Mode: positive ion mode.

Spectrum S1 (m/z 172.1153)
{57.0707, 100} [C4H9+] {59.9911, 26} [CH2NS+] {116.0525, 19} [C5H10NS+ (C4H8 lost)] {109.1009, 13} [C8H13+ (CH5NS lost)] {67.0547, 12} [C5H7+] {72.0450, 6} {89.0710, 4} {126.0913, 3} {55.0550, 3} {88.0512, 3} {53.0028, 3} {83.0859, 2} {154.0864, 2} {81.0704, 2} {95.0864, 1} {130.0613, 1} {70.0657, 1} {155.1059, 1}
ID: C9H18NS+; most likely C9H17NS as [M+H]+. No structure assigned.
Ranked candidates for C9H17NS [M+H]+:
  1-isothiocyanato-2,4,4-trimethylpentane, CC(CN=C=S)CC(C)(C)C, p=0.12
  1-isothiocyanatooctane, CCCCCCCCN=C=S, p=0.11
  CC(C)CCCCCN=C=S (in silico), p=0.09
  1-isothiocyanato-2-methylheptane, CCCCCC(C)CN=C=S, p=0.03
  other, p=0.65

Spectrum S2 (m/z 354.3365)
{69.0703, 100} [C5H9+] {83.0859, 84} [C6H11+] {81.0705, 82} [C6H9+] {95.0856, 79} [C7H11+] {55.0552, 74} [C4H7+] {97.1018, 73} [C7H13+] {57.0705, 60} [C4H9+] {67.0548, 50} [C5H7+] {71.0863, 46} [C5H11+] {319.2993, 35} [C22H39O+ (H2O + NH3 lost)] {111.1175, 33} [C8H15+] {354.3331, 32} [C22H44NO2+ (precursor)] {109.1012, 31} [C8H13+] {336.3256, 20} [C22H42NO+ (H2O lost)] {123.1174, 17} [C9H15+] {93.0701, 16} [C7H9+] {85.1015, 16} [C6H13+] {121.1019, 15} [C9H13+] {301.2888, 15} [C22H37+ (2 H2O + NH3 lost)] {107.0858, 13} [C8H11+] {125.1331, 12} [C9H17+] {135.1166, 12} [C10H15+] {79.0549, 12} [C6H7+] {337.3099, 11} [C22H41O2+ (NH3 lost)] {133.1016, 10} [C10H13+] {73.0473, 10} {147.1165, 10} [C11H15+] {105.0705, 9} [C8H9+]
ID: Composition C22H44NO2+; not identified further.

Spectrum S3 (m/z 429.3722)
{429.3737, 100} [C29H49O2+ (precursor)] {81.0705, 20} [C6H9+] {95.0856, 18} [C7H11+] {69.0703, 10} [C5H9+] {57.0705, 8} [C4H9+] {109.1012, 8} [C8H13+] {175.1112, 7} [C12H15O+] {93.0702, 7} [C7H9+] {411.3630, 6} [C29H47O+ (H2O lost)] {67.0548, 6} [C5H7+] {107.0858, 6} [C8H11+] {71.0864, 5} [C5H11+] {145.1015, 5} [C11H13+] {159.1160, 5} {55.0548, 5} [C4H7+] {157.1000, 5} {119.0859, 4} [C9H11+] {105.0704, 4} [C8H9+] {79.0547, 4} [C6H7+] {85.1014, 4} [C6H13+] {133.1015, 4} [C10H13+] {83.0861, 4} [C6H11+] {121.1016, 4} [C9H13+] {135.1164, 3} [C10H15+] {147.1162, 3} [C11H15+] {123.1173, 3} [C9H15+] {97.1017, 3} [C7H13+] {131.0859, 3} [C10H11+]
ID: C29H49O2+; most likely C29H48O2 as [M+H]+. No structure assigned. Class: Steroids and steroid derivatives.
Ranked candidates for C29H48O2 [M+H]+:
  CCC(CCC(C)C1CCC2C3C(=O)C=C4CC(O)CCC4(C)C3CCC12C)C(C)C, p=0.46
  Stigmastane-3,6-dione, CCC(CCC(C)C1CCC2C3CC(=O)C4CC(=O)CCC4(C)C3CCC12C)C(C)C, p=0.08
  CCC(CCC(C)C1CCC2C3C(C=O)=C4CC(O)CCC4(C)C3CCC12C)C(C)C, p=0.04
  CCC(CCC(C)C1CCC2C3C(=O)C(=O)C4CCCCC4(C)C3CCC12C)C(C)C, p=0.03
  other, p=0.39

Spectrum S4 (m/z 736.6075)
{236.1505, 100} [C10H22NO5+] {736.6139, 63} [C44H82NO7+ (precursor)] {58.0657, 38} [C3H8N+] {144.1015, 17} [C7H14NO2+] {474.3811, 16} [C26H52NO6+] {59.0736, 11} {60.0815, 11} {456.3702, 8} [C26H50NO5+] {57.0343, 6} [C3H5O+] {162.1131, 5} [C7H16NO3+] {67.0546, 5} [C5H7+] {81.0702, 5} [C6H9+] {498.3818, 4} [C28H52NO6+] {95.0862, 4} [C7H11+] {87.0444, 4} {480.3663, 3} {71.0862, 3} {75.0447, 3} {85.0289, 2} {69.0706, 2} {55.0550, 2} {131.0698, 2} {109.1009, 2} {113.0597, 1} {79.0546, 1} {83.0864, 1} {218.1386, 1} {200.1287, 1}
ID: DGTS 34:2, C44H81NO7, [M+H]+; DGTS or DGTA betaine lipid by its class-specific fragments. Only the total of carbons and double bonds is known.

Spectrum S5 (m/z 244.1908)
{55.0548, 100} [C4H7+] {83.0859, 96} [C6H11+] {163.1483, 83} [C12H19+ (CH7NO3 lost)] {69.0703, 78} [C5H9+] {97.1018, 75} [C7H13+] {181.1577, 72} {81.0705, 66} [C6H9+] {95.0856, 40} [C7H11+] {107.0858, 34} [C8H11+] {121.1018, 34} [C9H13+] {57.0705, 28} [C4H9+] {67.0548, 27} [C5H7+] {93.0702, 27} [C7H9+] {244.1912, 26} [C13H26NO3+ (precursor)] {79.0548, 17} [C6H7+] {111.0807, 17} [C7H11O+] {226.1808, 15} [C13H24NO2+ (H2O lost)] {71.0863, 12} [C5H11+] {198.1856, 12} [C12H24NO+ (CH2O2 lost)] {209.1530, 10} [C13H21O2+ (H2O + NH3 lost)] {85.0650, 9} [C5H9O+] {125.0960, 8} [C8H13O+] {227.1644, 8} [C13H23O3+ (NH3 lost)] {109.1011, 8} [C8H13+] {100.0762, 7} [C5H10NO+] {133.1014, 6} [C10H13+] {135.1161, 6} [C10H15+] {86.0602, 6} [C4H8NO+]
ID: Composition C13H26NO3+; not identified further.

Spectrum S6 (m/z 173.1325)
{173.1325, 100} [C13H17+ (precursor)] {131.0858, 85} [C10H11+ (C3H6 lost)] {145.1013, 19} [C11H13+ (C2H4 lost)] {91.0545, 17} [C7H7+ (C6H10 lost)] {117.0697, 13} [C9H9+ (C4H8 lost)] {105.0705, 11} [C8H9+ (C5H8 lost)] {119.0861, 6} [C9H11+ (C4H6 lost)] {93.0701, 6} [C7H9+ (C6H8 lost)] {79.0548, 6} [C6H7+ (C7H10 lost)] {81.0704, 6} [C6H9+ (C7H8 lost)] {67.0548, 6} [C5H7+] {95.0856, 3} [C7H11+ (C6H6 lost)] {171.1174, 3} {57.0709, 3} {110.1045, 2} {107.0857, 2} {132.0894, 2} {128.0700, 1} {129.0696, 1} {55.0551, 1} {130.1584, 1} {100.0760, 1} {114.0549, 1} {96.0451, 1} {69.0707, 1} {103.0331, 1} {68.0584, 1} {156.0649, 1}
ID: Composition C13H17+; not identified further.

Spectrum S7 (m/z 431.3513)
{413.3412, 100} [C28H45O2+ (H2O lost)] {107.0859, 19} [C8H11+] {95.0857, 19} [C7H11+] {191.1076, 17} {81.0706, 16} [C6H9+] {173.0957, 15} [C12H13O+] {109.1014, 14} [C8H13+] {395.3338, 13} {287.2011, 12} [C19H27O2+] {175.1116, 11} [C12H15O+] {55.0548, 11} [C4H7+] {93.0701, 10} [C7H9+] {57.0705, 10} [C4H9+] {431.3493, 10} [C28H47O3+ (precursor)] {69.0703, 9} [C5H9+] {121.1007, 8} [C9H13+] {67.0549, 8} [C5H7+] {71.0864, 8} [C5H11+] {135.1165, 8} [C10H15+] {145.1011, 7} [C11H13+] {83.0860, 7} [C6H11+] {79.0549, 6} {147.1168, 6} [C11H15+] {97.1008, 5} [C7H13+] {123.1163, 5} [C9H15+] {119.0860, 5} [C9H11+] {105.0701, 5} [C8H9+] {133.1016, 5} [C10H13+]
ID: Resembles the [M+H-H2O]+ spectrum of cholestan-6-oxo-3,5-diol (LMST01010126) (CC(C)CCCC(C)C1CCC2C3CC(=O)C4(O)CC(O)CCC4(C)C3CCC12C, m/z 401.3414); the precursor differs by +CH2O. That gives C28H47O3+. Treat the relationship as a lead only.

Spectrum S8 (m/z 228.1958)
{95.0861, 100} [C7H11+] {67.0551, 56} [C5H7+] {81.0702, 55} [C6H9+] {109.1010, 48} [C8H13+] {55.0550, 46} [C4H7+] {175.1482, 39} [C13H19+ (2 H2O + NH3 lost)] {83.0856, 35} [C6H11+] {69.0705, 25} [C5H9+] {193.1581, 22} [C13H21O+ (H2O + NH3 lost)] {97.1015, 21} [C7H13+] {133.1013, 12} [C10H13+ (C3H13NO2 lost)] {93.0698, 12} [C7H9+] {228.1969, 11} [C13H26NO2+ (precursor)] {119.0857, 10} [C9H11+] {211.1695, 8} [C13H23O2+ (NH3 lost)] {79.0545, 7} [C6H7+] {123.1170, 7} [C9H15+] {111.0805, 6} [C7H11O+] {151.1488, 6} [C11H19+ (C2H7NO2 lost)] {57.0707, 6} [C4H9+] {91.0543, 6} [C7H7+] {147.1175, 6} [C11H15+ (C2H11NO2 lost)] {71.0497, 6} [C4H7O+] {107.0855, 5} [C8H11+] {85.0654, 5} [C5H9O+] {100.1128, 5} [C6H14N+] {101.1157, 5} {137.0965, 5}
ID: Composition C13H26NO2+; not identified further.

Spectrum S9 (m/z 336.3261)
{81.0705, 100} [C6H9+] {69.0703, 92} [C5H9+] {95.0856, 92} [C7H11+] {319.2993, 81} [C22H39O+ (NH3 lost)] {55.0548, 76} [C4H7+] {67.0549, 76} [C5H7+] {336.3256, 67} [C22H42NO+ (precursor)] {83.0860, 64} [C6H11+] {109.1013, 48} [C8H13+] {57.0705, 43} [C4H9+] {97.1019, 39} [C7H13+] {301.2894, 33} [C22H37+ (H2O + NH3 lost)] {93.0702, 25} [C7H9+] {121.1005, 23} [C9H13+] {123.1174, 22} [C9H15+] {71.0858, 19} [C5H11+] {133.1015, 19} [C10H13+] {135.1166, 18} [C10H15+] {79.0549, 17} [C6H7+] {107.0858, 17} [C8H11+] {91.0547, 14} [C7H7+] {105.0694, 13} [C8H9+] {114.0909, 13} [C6H12NO+] {100.0761, 13} [C5H10NO+] {111.1164, 13} [C8H15+] {137.1317, 12} [C10H17+] {119.0862, 12} [C9H11+] {147.1161, 11} [C11H15+]
ID: Composition C22H42NO+; not identified further.

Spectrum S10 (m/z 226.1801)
{81.0704, 100} [C6H9+] {95.0855, 79} [C7H11+] {173.1327, 60} [C13H17+ (2 H2O + NH3 lost)] {67.0547, 55} [C5H7+] {107.0858, 51} [C8H11+] {226.1806, 48} [C13H24NO2+ (precursor)] {93.0701, 43} [C7H9+] {79.0547, 37} [C6H7+] {131.0859, 35} [C10H11+ (C3H13NO2 lost)] {55.0551, 33} [C4H7+] {83.0858, 28} [C6H11+] {163.1484, 24} [C12H19+ (CH5NO2 lost)] {69.0707, 24} [C5H9+] {209.1518, 23} {121.1005, 20} [C9H13+] {100.1121, 20} [C6H14N+] {191.1427, 19} [C13H19O+ (H2O + NH3 lost)] {91.0545, 18} [C7H7+] {149.1323, 14} [C11H17+ (C2H7NO2 lost)] {97.0655, 13} [C6H9O+] {147.1165, 12} [C11H15+ (C2H9NO2 lost)] {180.1745, 11} [C12H22N+ (CH2O2 lost)] {109.1012, 11} [C8H13+] {105.0705, 10} [C8H9+] {111.0808, 10} [C7H11O+] {57.0708, 7} [C4H9+] {145.1014, 7} [C11H13+ (C2H11NO2 lost)] {117.0699, 6} [C9H9+]
ID: Composition C13H24NO2+; not identified further. Possibly an in-source product of S5.

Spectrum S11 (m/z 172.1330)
{109.1012, 100} [C8H13+ (CH5NO2 lost)] {67.0548, 90} [C5H7+] {57.0708, 15} [C4H9+] {155.1060, 12} [C9H15O2+ (NH3 lost)] {55.0551, 11} [C4H7+] {81.0704, 11} [C6H9+ (C3H9NO2 lost)] {83.0858, 10} [C6H11+ (C3H7NO2 lost)] {95.0855, 8} [C7H11+ (C2H7NO2 lost)] {172.1326, 7} [C9H18NO2+ (precursor)] {126.0917, 7} {59.0500, 6} [C3H7O+] {137.0954, 6} [C9H13O+ (H2O + NH3 lost)] {119.0859, 6} [C9H11+ (2 H2O + NH3 lost)] {71.0499, 4} [C4H7O+] {91.0546, 4} [C7H7+ (C2H11NO2 lost)] {154.0853, 4} {72.0450, 4} {59.9912, 4} {85.0648, 4} {88.0507, 4} {111.0804, 4} {70.0658, 3} {69.0707, 3} {93.0699, 3} {116.0528, 3} {89.0711, 2} {110.1045, 2} {56.0501, 2}
ID: Composition C9H18NO2+; not identified further.

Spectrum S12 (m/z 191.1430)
{191.1424, 100} [C13H19O+ (precursor)] {173.1327, 80} [C13H17+ (H2O lost)] {131.0860, 46} [C10H11+ (C3H8O lost)] {93.0702, 37} [C7H9+ (C6H10O lost)] {107.0860, 35} [C8H11+ (C5H8O lost)] {81.0706, 27} [C6H9+] {147.1164, 24} [C11H15+ (C2H4O lost)] {79.0549, 24} [C6H7+] {91.0548, 24} [C7H7+] {95.0857, 22} [C7H11+ (C6H8O lost)] {105.0696, 19} [C8H9+ (C5H10O lost)] {67.0549, 16} [C5H7+] {145.1015, 13} [C11H13+ (C2H6O lost)] {109.0648, 10} [C7H9O+ (C6H10 lost)] {119.0850, 9} [C9H11+ (C4H8O lost)] {97.0648, 9} [C6H9O+ (C7H10 lost)] {117.0698, 9} [C9H9+ (C4H10O lost)] {121.1007, 7} [C9H13+ (C4H6O lost)] {133.1019, 6} [C10H13+ (C3H6O lost)] {69.0703, 6} [C5H9+] {55.0549, 5} [C4H7+] {163.1486, 5} [C12H19+ (CO lost)] {116.0458, 5} {111.0808, 4} [C7H11O+ (C6H8 lost)] {149.0958, 4} [C10H13O+ (C3H6 lost)] {108.9051, 4} {135.0807, 4} [C9H11O+ (C4H8 lost)] {96.0451, 4}
ID: Composition C13H19O+; not identified further.

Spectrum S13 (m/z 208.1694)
{173.1324, 100} [C13H17+ (H2O + NH3 lost)] {81.0704, 98} [C6H9+] {95.0856, 77} [C7H11+] {107.0858, 58} [C8H11+] {67.0548, 57} [C5H7+] {191.1423, 55} [C13H19O+ (NH3 lost)] {93.0701, 48} [C7H9+] {131.0858, 44} [C10H11+ (C3H11NO lost)] {79.0548, 32} [C6H7+] {208.1696, 29} [C13H22NO+ (precursor)] {149.1321, 28} [C11H17+ (C2H5NO lost)] {147.1161, 21} [C11H15+ (C2H7NO lost)] {91.0545, 19} [C7H7+] {69.0703, 17} [C5H9+] {55.0552, 16} [C4H7+] {96.0808, 15} [C6H10N+] {83.0859, 13} [C6H11+] {163.1480, 12} [C12H19+ (CH3NO lost)] {145.1011, 11} [C11H13+ (C2H9NO lost)] {109.1012, 11} [C8H13+ (C5H9NO lost)] {105.0705, 11} [C8H9+] {97.0655, 10} [C6H9O+] {121.1018, 9} [C9H13+ (C4H9NO lost)] {117.0696, 8} {114.0918, 8} [C6H12NO+ (C7H10 lost)] {84.0809, 6} [C5H10N+] {180.1745, 5} [C12H22N+ (CO lost)] {100.0759, 5} [C5H10NO+]
ID: Composition C13H22NO+; not identified further.

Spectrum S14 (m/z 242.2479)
{242.2487, 100} [C15H32NO+ (precursor)] {55.0551, 16} [C4H7+] {69.0702, 16} [C5H9+] {57.0705, 13} [C4H9+] {84.0809, 12} [C5H10N+] {70.0654, 12} [C4H8N+] {83.0858, 10} [C6H11+] {67.0547, 6} [C5H7+] {97.1009, 5} [C7H13+] {81.0704, 5} [C6H9+] {133.9827, 3} {71.0863, 3} [C5H11+] {88.0757, 3} [C4H10NO+] {224.2381, 2} [C15H30N+ (H2O lost)] {56.0501, 2} [C3H6N+] {65.9124, 2}
ID: C15H32NO+; most likely C15H31NO as [M+H]+. No structure assigned.

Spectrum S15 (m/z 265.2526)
{265.2519, 100} [C18H33O+ (precursor)] {69.0707, 58} [C5H9+] {55.0551, 48} [C4H7+] {83.0858, 45} [C6H11+] {81.0704, 36} [C6H9+] {95.0854, 35} [C7H11+] {97.1017, 33} [C7H13+] {247.2417, 29} [C18H31+ (H2O lost)] {67.0547, 24} [C5H7+] {57.0707, 20} [C4H9+] {135.1164, 19} [C10H15+] {121.1016, 19} [C9H13+] {109.1011, 18} [C8H13+] {93.0700, 17} [C7H9+] {111.1173, 12} [C8H15+] {79.0546, 12} [C6H7+] {107.0857, 12} [C8H11+] {149.1320, 11} [C11H17+] {71.0862, 10} [C5H11+] {123.1171, 7} [C9H15+] {163.1482, 5} [C12H19+] {85.1013, 5} [C6H13+] {151.1471, 4} {137.1319, 4} [C10H17+] {165.1627, 4} {125.0958, 4} [C8H13O+] {99.0806, 3} [C6H11O+] {177.1641, 3} [C13H21+ (C5H12O lost)]
ID: Composition C18H33O+; not identified further. Class: Fatty Acyls.

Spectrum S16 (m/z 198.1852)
{83.0859, 100} [C6H11+] {198.1862, 100} [C12H24NO+ (precursor)] {163.1482, 72} [C12H19+ (H2O + NH3 lost)] {55.0548, 70} [C4H7+] {69.0703, 57} [C5H9+] {97.1018, 56} [C7H13+] {57.0705, 49} [C4H9+] {181.1576, 44} {81.0705, 34} [C6H9+] {100.0761, 28} [C5H10NO+ (C7H14 lost)] {107.0858, 25} [C8H11+ (C4H13NO lost)] {86.0603, 23} [C4H8NO+] {111.0808, 22} [C7H11O+ (C5H13N lost)] {95.0855, 22} [C7H11+] {114.0919, 20} [C6H12NO+ (C6H12 lost)] {121.1004, 18} [C9H13+ (C3H11NO lost)] {93.0702, 16} [C7H9+] {128.1070, 15} [C7H14NO+ (C5H10 lost)] {71.0862, 13} [C5H11+] {125.0960, 13} [C8H13O+ (C4H11N lost)] {67.0549, 13} [C5H7+] {109.1011, 11} [C8H13+ (C4H11NO lost)] {74.0971, 10} [C4H12N+] {79.0550, 9} [C6H7+] {135.1169, 8} [C10H15+ (C2H9NO lost)] {60.0451, 8} [C2H6NO+] {123.1159, 8} {72.0813, 7} [C4H10N+]
ID: Composition C12H24NO+; not identified further. Class: Fatty Acyls.
Ranked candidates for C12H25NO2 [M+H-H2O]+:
  3-hydroxydodecanamide, CCCCCCCCCC(O)CC(N)=O, p=0.07
  CCCCCCC(O)CCCCC(N)=O (in silico), p=0.03
  other, p=0.90

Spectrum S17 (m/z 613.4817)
{613.4811, 100} [C39H65O5+ (precursor)] {81.0704, 29} [C6H9+] {67.0547, 29} [C5H7+] {95.0854, 20} [C7H11+] {119.0858, 20} [C9H11+] {55.0551, 18} [C4H7+] {93.0700, 18} [C7H9+] {105.0703, 18} [C8H9+] {145.1009, 17} [C11H13+] {131.0856, 16} [C10H11+] {69.0707, 15} [C5H9+] {79.0547, 14} [C6H7+] {91.0535, 11} [C7H7+] {595.4700, 11} {107.0856, 10} [C8H11+] {521.4378, 9} [C36H57O2+ (C3H8O3 lost)] {143.0849, 9} [C11H11+] {83.0858, 8} [C6H11+] {109.1010, 8} [C8H13+] {159.1172, 7} [C12H15+] {133.1013, 7} [C10H13+] {117.0695, 7} [C9H9+] {73.0471, 7} {157.1015, 7} [C12H13+] {121.1015, 7} [C9H13+] {57.0708, 6} [C4H9+] {187.1478, 6} [C14H19+] {161.1330, 5} [C12H17+]
ID: C39H65O5+; most likely C39H64O5 as [M+H]+. No structure assigned. Class: Glycerolipids.

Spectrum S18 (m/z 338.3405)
{338.3404, 100} [C22H44NO+ (precursor)] {69.0706, 63} [C5H9+] {57.0707, 51} [C4H9+] {83.0856, 46} [C6H11+] {55.0550, 43} [C4H7+] {97.1015, 38} [C7H13+] {321.3154, 30} [C22H41O+ (NH3 lost)] {71.0861, 27} [C5H11+] {95.0861, 26} [C7H11+] {81.0702, 26} [C6H9+] {303.3022, 18} {67.0551, 15} [C5H7+] {111.1171, 15} [C8H15+] {121.1014, 14} [C9H13+] {135.1161, 13} [C10H15+] {93.0699, 13} [C7H9+] {109.1009, 13} [C8H13+] {114.0916, 12} [C6H12NO+] {100.0758, 12} [C5H10NO+] {85.1019, 12} [C6H13+] {107.0855, 11} [C8H11+] {149.1317, 9} [C11H17+] {86.0608, 8} [C4H8NO+] {128.1067, 8} [C7H14NO+] {79.0545, 8} [C6H7+] {123.1170, 7} [C9H15+] {125.0957, 6} [C8H13O+] {163.1477, 5} [C12H19+]
ID: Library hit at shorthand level: FA 22:1 amide | C22H43NO | [M+H]+. Class: fatty acid amide.

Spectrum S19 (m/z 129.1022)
{84.0451, 100} [C4H6NO+ (C2H7N lost)] {56.0502, 20} [C3H6N+ (C3H7NO lost)] {87.0191, 11} {86.0352, 7} {74.0970, 7} [C4H12N+ (C2HNO lost)] {57.0704, 7} [C4H9+ (C2H4N2O lost)] {70.0657, 6} [C4H8N+ (C2H5NO lost)] {85.0403, 5} [C3H5N2O+ (C3H8 lost)] {83.0607, 4} [C4H7N2+ (C2H6O lost)] {88.0225, 3} {58.0658, 3} {112.0756, 3} {67.0553, 2} {55.0551, 2} {102.0552, 2}
ID: Composition C6H13N2O+; not identified further.
Ranked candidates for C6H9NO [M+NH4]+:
  3-ethoxybut-2-enenitrile, CCOC(C)=CC#N, p=0.13
  other, p=0.87

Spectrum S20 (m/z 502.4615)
{106.0650, 100} [C7H8N+] {200.2011, 2} {137.0600, 2} {401.3410, 2} {484.4461, 1} {79.0546, 1}
ID: Tentative composition C33H60NO2+.
